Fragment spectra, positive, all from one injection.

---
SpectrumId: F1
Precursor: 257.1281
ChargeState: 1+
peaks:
  112.075: 100  # C6H10NO+
  140.070: 95  # C7H10NO2+
  84.081: 13  # C5H10N+
  257.128: 2  # C15H17N2O2+ precursor
  224.753: 2
Call: The ion is C15H17N2O2+. It comes off at 561 s.

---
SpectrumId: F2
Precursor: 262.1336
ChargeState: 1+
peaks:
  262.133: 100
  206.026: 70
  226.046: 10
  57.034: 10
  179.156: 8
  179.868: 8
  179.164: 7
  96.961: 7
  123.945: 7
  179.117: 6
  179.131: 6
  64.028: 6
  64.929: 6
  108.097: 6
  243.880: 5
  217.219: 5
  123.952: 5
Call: Unassigned. It comes off at 561 s.

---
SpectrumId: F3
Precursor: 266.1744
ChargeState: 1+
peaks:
  266.174: 100  # C15H24NO3+ precursor
  248.164: 48  # C15H22NO2+
  152.070: 21  # C8H10NO2+
  168.101: 19  # C9H14NO2+
  223.169: 9  # C14H23O2+
  109.064: 9  # C7H9O+
  219.138: 8  # C14H19O2+
  126.091: 6  # C7H12NO+
  141.090: 4  # C8H13O2+
  160.078: 4
  71.086: 3  # C5H11+
  220.096: 3
  179.858: 3
  179.158: 3
  179.170: 3
  179.150: 3
  94.052: 3
  84.081: 3  # C5H10N+
  135.092: 3
  180.843: 3
  51.988: 3
  149.825: 3
Call: The ion is C15H24NO3+. It comes off at 563 s.

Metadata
Run details: run type: pooled QC; method: positive ionization, MS/MS, C18 HPLC-HRMS
Project: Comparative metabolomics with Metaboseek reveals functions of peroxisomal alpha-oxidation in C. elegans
